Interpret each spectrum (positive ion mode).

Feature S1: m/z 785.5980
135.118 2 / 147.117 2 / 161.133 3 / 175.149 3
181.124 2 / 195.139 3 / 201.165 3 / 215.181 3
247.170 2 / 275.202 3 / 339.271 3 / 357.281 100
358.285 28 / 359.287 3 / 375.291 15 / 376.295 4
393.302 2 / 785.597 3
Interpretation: Ion formula C48H81O8+; adduct and structure open. tR 5.2 min.
Ranked candidates for C24H40O4 [2M+H]+: ChenoDeoxyCholic acid, CC(CCC(=O)O)C1CCC2C3C(O)CC4CC(O)CCC4(C)C3CCC12C 30%; Hyodeoxycholic acid, CC(CCC(=O)O)C1CCC2C3CC(O)C4CC(O)CCC4(C)C3CCC12C 6%; other 64%
Fragment ions: 357.281 C24H37O2+; 375.291 C24H39O3+; 785.597 C48H81O8+ (precursor)

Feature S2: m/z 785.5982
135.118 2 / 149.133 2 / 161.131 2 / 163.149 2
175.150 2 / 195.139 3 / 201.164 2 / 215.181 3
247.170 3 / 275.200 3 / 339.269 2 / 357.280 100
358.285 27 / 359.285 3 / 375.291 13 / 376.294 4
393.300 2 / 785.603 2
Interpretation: Ion formula C48H81O8+; adduct and structure open. tR 5.2 min.
Ranked candidates for C24H40O4 [2M+H]+: ChenoDeoxyCholic acid, CC(CCC(=O)O)C1CCC2C3C(O)CC4CC(O)CCC4(C)C3CCC12C 30%; Hyodeoxycholic acid, CC(CCC(=O)O)C1CCC2C3CC(O)C4CC(O)CCC4(C)C3CCC12C 6%; other 64%
Fragment ions: 357.280 C24H37O2+; 375.291 C24H39O3+

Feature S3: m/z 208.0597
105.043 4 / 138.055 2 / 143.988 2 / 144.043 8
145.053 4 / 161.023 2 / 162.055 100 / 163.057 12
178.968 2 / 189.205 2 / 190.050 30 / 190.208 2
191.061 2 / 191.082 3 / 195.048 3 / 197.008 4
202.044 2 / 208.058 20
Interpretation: Ion formula C10H10NO4+; adduct and structure open. tR 1.5 min.
Fragment ions: 144.043 C9H6NO+; 162.055 C9H8NO2+; 190.050 C10H8NO3+; 208.058 C10H10NO4+ (precursor)

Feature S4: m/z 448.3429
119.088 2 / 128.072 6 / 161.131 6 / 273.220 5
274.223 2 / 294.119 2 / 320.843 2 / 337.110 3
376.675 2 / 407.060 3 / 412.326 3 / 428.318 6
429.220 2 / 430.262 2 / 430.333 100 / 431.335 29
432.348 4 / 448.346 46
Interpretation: Ion formula C27H46NO4+; adduct and structure open. tR 3.5 min.
Fragment ions: 128.072 C6H10NO2+; 161.131 C12H17+; 273.220 C19H29O+; 430.333 C27H44NO3+; 448.346 C27H46NO4+ (precursor)

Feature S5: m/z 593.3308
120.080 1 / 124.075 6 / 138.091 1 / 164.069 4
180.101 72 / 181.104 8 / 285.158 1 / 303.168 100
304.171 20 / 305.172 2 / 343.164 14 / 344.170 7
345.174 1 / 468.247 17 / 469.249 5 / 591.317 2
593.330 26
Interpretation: C33H45N4O6+; most likely C33H44N4O6 as [M+H]+. No structure assigned. Likely class: Tetrapyrroles and derivatives. tR 4.7 min.
Ranked candidates for C33H44N4O6 [M+H]+: Urobilinogen, CCC1=C(C)C(Cc2[nH]c(Cc3[nH]c(CC4NC(=O)C(C)=C4CC)c(C)c3CCC(=O)O)c(CCC(=O)O)c2C)NC1=O 47%; CCC1=C(C)C(Cc2[nH]c(Cc3[nH]c(CC4NC(=O)C(CC)=C4C)c(C)c3CCC(=O)O)c(CCC(=O)O)c2C)NC1=O 14%; other 39%
Fragment ions: 180.101 C10H14NO2+; 468.247 C26H34N3O5+; 593.330 C33H45N4O6+ (precursor)

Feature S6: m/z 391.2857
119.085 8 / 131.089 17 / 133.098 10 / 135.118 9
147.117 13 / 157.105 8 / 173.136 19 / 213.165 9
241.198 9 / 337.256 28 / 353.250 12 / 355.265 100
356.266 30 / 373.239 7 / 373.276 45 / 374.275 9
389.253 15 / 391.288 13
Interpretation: Ion formula C24H39O4+; adduct and structure open. Likely class: Steroids and steroid derivatives. tR 3.7 min.
Fragment ions: 119.085 C9H11+; 135.118 C10H15+; 147.117 C11H15+; 213.165 C16H21+; 241.198 C18H25+; 337.256 C24H33O+; 355.265 C24H35O2+; 373.276 C24H37O3+; 391.288 C24H39O4+ (precursor)

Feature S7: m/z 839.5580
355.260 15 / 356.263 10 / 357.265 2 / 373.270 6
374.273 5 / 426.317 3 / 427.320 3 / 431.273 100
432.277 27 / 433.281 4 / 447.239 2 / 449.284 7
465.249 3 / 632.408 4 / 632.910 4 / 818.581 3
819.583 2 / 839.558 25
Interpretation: Ion formula C48H80NaO10+; adduct and structure open. tR 4.5 min.

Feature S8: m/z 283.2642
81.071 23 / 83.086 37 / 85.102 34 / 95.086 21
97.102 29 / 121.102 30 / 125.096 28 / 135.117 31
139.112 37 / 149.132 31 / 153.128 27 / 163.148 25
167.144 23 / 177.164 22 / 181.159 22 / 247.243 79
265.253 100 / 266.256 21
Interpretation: Ion formula C18H35O2+; adduct and structure open. tR 6.3 min.
Fragment ions: 81.071 C6H9+; 83.086 C6H11+; 85.102 C6H13+; 95.086 C7H11+; 97.102 C7H13+; 121.102 C9H13+; 125.096 C8H13O+; 135.117 C10H15+; 139.112 C9H15O+; 149.132 C11H17+; 153.128 C10H17O+; 167.144 C11H19O+; 181.159 C12H21O+; 247.243 C18H31+; 265.253 C18H33O+

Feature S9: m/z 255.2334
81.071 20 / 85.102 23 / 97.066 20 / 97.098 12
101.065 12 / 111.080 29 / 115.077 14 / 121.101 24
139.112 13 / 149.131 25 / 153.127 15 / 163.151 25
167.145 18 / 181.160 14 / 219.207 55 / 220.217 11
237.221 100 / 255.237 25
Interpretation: Ion formula C16H31O2+; adduct and structure open. tR 5.6 min.
Fragment ions: 81.071 C6H9+; 85.102 C6H13+; 97.066 C6H9O+; 111.080 C7H11O+; 115.077 C6H11O2+; 121.101 C9H13+; 139.112 C9H15O+; 153.127 C10H17O+; 167.145 C11H19O+; 181.160 C12H21O+; 237.221 C16H29O+

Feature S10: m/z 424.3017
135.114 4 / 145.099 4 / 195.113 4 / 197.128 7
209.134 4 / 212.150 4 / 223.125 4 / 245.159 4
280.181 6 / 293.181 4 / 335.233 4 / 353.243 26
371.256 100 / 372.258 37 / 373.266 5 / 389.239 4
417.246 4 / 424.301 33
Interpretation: Ion formula C24H42NO5+; adduct and structure open. tR 4.5 min.
Ranked candidates for C24H38O5 [M+NH4]+: 3-alpha-7-beta-12-keto, CC(CCC(=O)O)C1CCC2C3C(O)CC4CC(O)CCC4(C)C3CC(=O)C12C 13%; 7-Ketodeoxycholic acid, CC(CCC(=O)O)C1CCC2C3C(=O)CC4CC(O)CCC4(C)C3CC(O)C12C 11%; 3beta,7alpha,12alpha-Trihydroxychol-5-en-24-oic Acid, CC(CCC(=O)O)C1CCC2C3C(O)C=C4CC(O)CCC4(C)C3CC(O)C12C 4%; 3-Dehydrocholic acid, CC(CCC(=O)O)C1CCC2C3C(O)CC4CC(=O)CCC4(C)C3CC(O)C12C 4%; other 68%
Fragment ions: 209.134 C16H17+; 353.243 C24H33O2+; 371.256 C24H35O3+; 424.301 C24H42NO5+ (precursor)

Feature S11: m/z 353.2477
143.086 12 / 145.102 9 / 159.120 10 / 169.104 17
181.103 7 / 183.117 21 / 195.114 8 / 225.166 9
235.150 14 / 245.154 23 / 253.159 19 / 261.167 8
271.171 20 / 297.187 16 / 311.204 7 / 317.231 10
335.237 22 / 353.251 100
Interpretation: Ion formula C24H33O2+; adduct and structure open. Possibly formed in the source. tR 4.2 min.
Fragment ions: 143.086 C11H11+; 145.102 C11H13+; 181.103 C14H13+; 183.117 C14H15+; 225.166 C17H21+; 235.150 C18H19+; 245.154 C16H21O2+; 253.159 C18H21O+; 271.171 C18H23O2+; 297.187 C20H25O2+; 311.204 C21H27O2+; 335.237 C24H31O+; 353.251 C24H33O2+ (precursor)

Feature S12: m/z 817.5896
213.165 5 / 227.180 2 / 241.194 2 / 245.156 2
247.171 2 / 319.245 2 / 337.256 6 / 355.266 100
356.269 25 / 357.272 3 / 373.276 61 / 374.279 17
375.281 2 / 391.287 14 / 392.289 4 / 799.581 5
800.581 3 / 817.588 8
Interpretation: Ion formula C48H81O10+; adduct and structure open. Likely class: Steroids and steroid derivatives. tR 3.9 min.
Ranked candidates for C24H40O5 [2M+H]+: cholic acid, CC(CCC(=O)O)C1CCC2C3C(O)CC4CC(O)CCC4(C)C3CC(O)C12C 30%; other 70%
Fragment ions: 213.165 C16H21+; 355.266 C24H35O2+; 373.276 C24H37O3+; 391.287 C24H39O4+; 799.581 C48H79O9+; 817.588 C48H81O10+ (precursor)

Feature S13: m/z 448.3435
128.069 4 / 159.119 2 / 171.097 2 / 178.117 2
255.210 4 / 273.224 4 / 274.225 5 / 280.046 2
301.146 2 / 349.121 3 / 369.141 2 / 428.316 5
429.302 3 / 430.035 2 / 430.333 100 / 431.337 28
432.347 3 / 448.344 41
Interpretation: Ion formula C27H46NO4+; adduct and structure open. tR 3.5 min.
Fragment ions: 255.210 C19H27+; 430.333 C27H44NO3+; 448.344 C27H46NO4+ (precursor)

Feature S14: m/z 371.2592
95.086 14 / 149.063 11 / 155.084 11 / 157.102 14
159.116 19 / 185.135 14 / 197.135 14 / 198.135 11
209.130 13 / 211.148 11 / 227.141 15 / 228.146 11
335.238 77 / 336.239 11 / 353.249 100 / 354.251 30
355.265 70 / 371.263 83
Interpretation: Ion formula C24H35O3+; adduct and structure open. Possibly formed in the source. tR 4.2 min.
Fragment ions: 95.086 C7H11+; 155.084 C12H11+; 157.102 C12H13+; 159.116 C12H15+; 185.135 C14H17+; 211.148 C16H19+; 227.141 C16H19O+; 335.238 C24H31O+; 353.249 C24H33O2+

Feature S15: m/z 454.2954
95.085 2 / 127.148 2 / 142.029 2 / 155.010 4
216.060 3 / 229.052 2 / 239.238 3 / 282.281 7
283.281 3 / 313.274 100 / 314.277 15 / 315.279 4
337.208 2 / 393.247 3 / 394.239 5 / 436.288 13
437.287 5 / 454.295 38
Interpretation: Ion formula C21H45NO7P+; adduct and structure open. tR 6.0 min.
Fragment ions: 155.010 C3H8O5P+; 282.281 C18H36NO+; 313.274 C19H37O3+; 394.239 C18H37NO6P+; 454.295 C21H45NO7P+ (precursor)

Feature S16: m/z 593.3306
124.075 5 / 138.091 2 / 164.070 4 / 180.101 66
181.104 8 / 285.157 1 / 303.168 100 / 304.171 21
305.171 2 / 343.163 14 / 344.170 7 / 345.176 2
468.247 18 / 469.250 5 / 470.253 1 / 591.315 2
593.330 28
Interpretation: C33H45N4O6+; most likely C33H44N4O6 as [M+H]+. No structure assigned. Likely class: Tetrapyrroles and derivatives. tR 4.7 min.
Ranked candidates for C33H44N4O6 [M+H]+: Urobilinogen, CCC1=C(C)C(Cc2[nH]c(Cc3[nH]c(CC4NC(=O)C(C)=C4CC)c(C)c3CCC(=O)O)c(CCC(=O)O)c2C)NC1=O 47%; CCC1=C(C)C(Cc2[nH]c(Cc3[nH]c(CC4NC(=O)C(CC)=C4C)c(C)c3CCC(=O)O)c(CCC(=O)O)c2C)NC1=O 14%; other 39%
Fragment ions: 124.075 C7H10NO+; 468.247 C26H34N3O5+; 593.330 C33H45N4O6+ (precursor)

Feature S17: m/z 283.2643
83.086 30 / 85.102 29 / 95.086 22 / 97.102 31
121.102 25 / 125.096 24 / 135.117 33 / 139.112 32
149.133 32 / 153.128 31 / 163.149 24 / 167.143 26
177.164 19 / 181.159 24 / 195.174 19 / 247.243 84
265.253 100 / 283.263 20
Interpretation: Ion formula C18H35O2+; adduct and structure open. tR 6.3 min.
Fragment ions: 83.086 C6H11+; 85.102 C6H13+; 95.086 C7H11+; 97.102 C7H13+; 121.102 C9H13+; 125.096 C8H13O+; 135.117 C10H15+; 139.112 C9H15O+; 149.133 C11H17+; 153.128 C10H17O+; 167.143 C11H19O+; 181.159 C12H21O+; 195.174 C13H23O+; 247.243 C18H31+; 265.253 C18H33O+; 283.263 C18H35O2+ (precursor)

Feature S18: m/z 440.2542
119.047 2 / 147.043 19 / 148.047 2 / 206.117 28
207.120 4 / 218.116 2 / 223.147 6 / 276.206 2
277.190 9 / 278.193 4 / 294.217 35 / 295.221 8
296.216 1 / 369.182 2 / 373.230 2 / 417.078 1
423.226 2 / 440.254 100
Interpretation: C25H34N3O4+; most likely C25H33N3O4 as [M+H]+. No structure assigned. tR 2.5 min.
Ranked candidates for C25H33N3O4 [M+H]+: NCCCCN(CCCNC(=O)CCc1ccc(O)cc1)C(=O)C=Cc1ccc(O)cc1 (in silico) 13%; O=C(C=Cc1ccc(O)cc1)NCCCCNCCCNC(=O)CCc1ccc(O)cc1 (in silico) 9%; other 78%
Fragment ions: 119.047 C3H7N2O3+; 147.043 C9H7O2+; 206.117 C12H16NO2+; 276.206 C16H26N3O+; 277.190 C16H25N2O2+; 294.217 C16H28N3O2+; 369.182 C21H25N2O4+; 423.226 C25H31N2O4+; 440.254 C25H34N3O4+ (precursor)

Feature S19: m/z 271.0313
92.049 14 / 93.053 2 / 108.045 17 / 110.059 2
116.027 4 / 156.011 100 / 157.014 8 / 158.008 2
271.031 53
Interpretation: Best structure, with high confidence: sulfamethizole, Cc1nnc(NS(=O)(=O)c2ccc(N)cc2)s1 (C9H10N4O2S2, [M+H]+). tR 2.2 min.
Ranked candidates for C9H10N4O2S2 [M+H]+: sulfamethizole, Cc1nnc(NS(=O)(=O)c2ccc(N)cc2)s1 94%; other 6%
Fragment ions: 92.049 C6H6N+ (piece *c1ccc(N)cc1); 108.045 C6H6NO+; 156.011 C6H6NO2S+ (piece *S(=O)(=O)c1ccc(N)cc1); 271.031 C9H11N4O2S2+ (precursor)

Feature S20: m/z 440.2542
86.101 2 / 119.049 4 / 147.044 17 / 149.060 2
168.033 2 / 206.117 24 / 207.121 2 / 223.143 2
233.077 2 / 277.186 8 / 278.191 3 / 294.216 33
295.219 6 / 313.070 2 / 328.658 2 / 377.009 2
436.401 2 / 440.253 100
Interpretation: C25H34N3O4+; most likely C25H33N3O4 as [M+H]+. No structure assigned. tR 2.5 min.
Ranked candidates for C25H33N3O4 [M+H]+: NCCCCN(CCCNC(=O)CCc1ccc(O)cc1)C(=O)C=Cc1ccc(O)cc1 (in silico) 13%; O=C(C=Cc1ccc(O)cc1)NCCCCNCCCNC(=O)CCc1ccc(O)cc1 (in silico) 9%; other 78%
Fragment ions: 119.049 C8H7O+; 147.044 C9H7O2+; 149.060 C9H9O2+; 206.117 C12H16NO2+; 223.143 C12H19N2O2+; 294.216 C16H28N3O2+; 440.253 C25H34N3O4+ (precursor)

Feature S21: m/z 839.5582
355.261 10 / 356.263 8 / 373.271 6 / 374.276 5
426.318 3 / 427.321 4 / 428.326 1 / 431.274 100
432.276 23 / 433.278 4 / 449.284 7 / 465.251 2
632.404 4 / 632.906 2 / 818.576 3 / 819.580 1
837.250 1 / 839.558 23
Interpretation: Ion formula C48H80NaO10+; adduct and structure open. tR 4.6 min.

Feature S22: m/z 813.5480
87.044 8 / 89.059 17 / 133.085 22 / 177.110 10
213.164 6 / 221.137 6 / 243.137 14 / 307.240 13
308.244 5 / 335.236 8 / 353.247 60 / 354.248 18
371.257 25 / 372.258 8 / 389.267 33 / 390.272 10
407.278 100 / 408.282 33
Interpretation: Ion formula C48H77O10+; adduct and structure open. tR 4.2 min.
Fragment ions: 87.044 C4H7O2+; 213.164 C16H21+; 243.137 C16H19O2+; 307.240 C23H31+; 335.236 C24H31O+; 353.247 C24H33O2+; 371.257 C24H35O3+; 389.267 C24H37O4+

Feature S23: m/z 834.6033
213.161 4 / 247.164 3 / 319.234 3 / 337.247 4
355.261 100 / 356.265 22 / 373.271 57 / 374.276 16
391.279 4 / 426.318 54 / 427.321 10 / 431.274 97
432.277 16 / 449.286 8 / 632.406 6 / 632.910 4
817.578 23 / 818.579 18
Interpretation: Ion formula C48H84NO10+; adduct and structure open. tR 4.6 min.
Fragment ions: 355.261 C24H35O2+; 373.271 C24H37O3+; 431.274 C33H35+; 817.578 C48H81O10+; 818.579 C47H80NO10+

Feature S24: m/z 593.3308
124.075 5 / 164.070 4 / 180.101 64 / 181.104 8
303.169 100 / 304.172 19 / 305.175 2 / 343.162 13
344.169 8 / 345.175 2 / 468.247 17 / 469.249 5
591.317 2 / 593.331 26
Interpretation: C33H45N4O6+; most likely C33H44N4O6 as [M+H]+. No structure assigned. Likely class: Tetrapyrroles and derivatives. tR 4.7 min.
Ranked candidates for C33H44N4O6 [M+H]+: Urobilinogen, CCC1=C(C)C(Cc2[nH]c(Cc3[nH]c(CC4NC(=O)C(C)=C4CC)c(C)c3CCC(=O)O)c(CCC(=O)O)c2C)NC1=O 47%; CCC1=C(C)C(Cc2[nH]c(Cc3[nH]c(CC4NC(=O)C(CC)=C4C)c(C)c3CCC(=O)O)c(CCC(=O)O)c2C)NC1=O 14%; other 39%
Fragment ions: 124.075 C7H10NO+; 468.247 C26H34N3O5+; 593.331 C33H45N4O6+ (precursor)

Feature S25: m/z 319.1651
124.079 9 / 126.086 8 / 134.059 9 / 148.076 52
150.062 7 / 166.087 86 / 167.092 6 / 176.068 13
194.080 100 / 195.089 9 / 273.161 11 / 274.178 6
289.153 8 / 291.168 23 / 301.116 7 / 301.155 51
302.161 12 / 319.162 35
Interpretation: C17H23N2O4+; most likely C17H22N2O4 as [M+H]+. No structure assigned. tR 3.3 min.
Fragment ions: 134.059 C8H8NO+; 148.076 C9H10NO+; 166.087 C9H12NO2+; 194.080 C10H12NO3+; 273.161 C16H21N2O2+; 289.153 C16H21N2O3+; 291.168 C16H23N2O3+; 301.155 C17H21N2O3+; 319.162 C17H23N2O4+ (precursor)

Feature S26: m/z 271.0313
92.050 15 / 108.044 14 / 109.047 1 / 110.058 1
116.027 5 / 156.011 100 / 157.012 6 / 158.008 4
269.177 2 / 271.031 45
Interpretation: Best structure, with high confidence: sulfamethizole, Cc1nnc(NS(=O)(=O)c2ccc(N)cc2)s1 (C9H10N4O2S2, [M+H]+). tR 2.2 min.
Ranked candidates for C9H10N4O2S2 [M+H]+: sulfamethizole, Cc1nnc(NS(=O)(=O)c2ccc(N)cc2)s1 94%; other 6%
Fragment ions: 92.050 C6H6N+ (piece *c1ccc(N)cc1); 108.044 C6H6NO+; 116.027 C3H6N3S+; 156.011 C6H6NO2S+ (piece *S(=O)(=O)c1ccc(N)cc1); 158.008 C6H8NS2+; 271.031 C9H11N4O2S2+ (precursor)

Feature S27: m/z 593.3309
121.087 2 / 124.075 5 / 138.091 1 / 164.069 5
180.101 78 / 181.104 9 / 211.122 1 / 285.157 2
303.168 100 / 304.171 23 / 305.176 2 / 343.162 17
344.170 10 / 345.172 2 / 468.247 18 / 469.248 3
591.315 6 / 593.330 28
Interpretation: C33H45N4O6+; most likely C33H44N4O6 as [M+H]+. No structure assigned. tR 4.6 min.
Ranked candidates for C33H44N4O6 [M+H]+: Urobilinogen, CCC1=C(C)C(Cc2[nH]c(Cc3[nH]c(CC4NC(=O)C(C)=C4CC)c(C)c3CCC(=O)O)c(CCC(=O)O)c2C)NC1=O 47%; CCC1=C(C)C(Cc2[nH]c(Cc3[nH]c(CC4NC(=O)C(CC)=C4C)c(C)c3CCC(=O)O)c(CCC(=O)O)c2C)NC1=O 14%; other 39%
Fragment ions: 124.075 C7H10NO+; 468.247 C26H34N3O5+; 593.330 C33H45N4O6+ (precursor)

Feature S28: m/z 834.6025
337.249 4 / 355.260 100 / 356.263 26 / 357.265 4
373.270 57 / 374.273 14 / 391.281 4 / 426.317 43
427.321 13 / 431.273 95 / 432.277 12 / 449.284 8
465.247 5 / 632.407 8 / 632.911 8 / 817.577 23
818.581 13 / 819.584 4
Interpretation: Ion formula C48H84NO10+; adduct and structure open. Likely class: Steroids and steroid derivatives. tR 4.5 min.
Fragment ions: 337.249 C24H33O+; 355.260 C24H35O2+; 373.270 C24H37O3+; 391.281 C24H39O4+; 431.273 C33H35+; 449.284 C33H37O+; 465.247 C25H37O8+; 817.577 C48H81O10+; 818.581 C47H80NO10+

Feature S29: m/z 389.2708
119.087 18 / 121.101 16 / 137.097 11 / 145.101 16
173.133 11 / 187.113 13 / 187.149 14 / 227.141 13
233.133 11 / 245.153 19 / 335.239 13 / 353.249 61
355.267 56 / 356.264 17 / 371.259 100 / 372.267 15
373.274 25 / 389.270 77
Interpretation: Ion formula C24H37O4+; adduct and structure open. tR 4.0 min.
Fragment ions: 119.087 C9H11+; 121.101 C9H13+; 137.097 C9H13O+; 145.101 C11H13+; 173.133 C13H17+; 187.113 C13H15O+; 187.149 C14H19+; 227.141 C16H19O+; 245.153 C16H21O2+; 335.239 C24H31O+; 353.249 C24H33O2+; 371.259 C24H35O3+; 389.270 C24H37O4+ (precursor)

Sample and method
Organism or sample type: Homo sapiens
Mass spectrometer: impact
Extract: ethanol-water (9:1)
Time: day 0
Material: feces
Clinical group: healthy
Method: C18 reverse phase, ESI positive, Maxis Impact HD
Data set: Malawi Legume Study
Keywords: Stool, metabolomics
Repository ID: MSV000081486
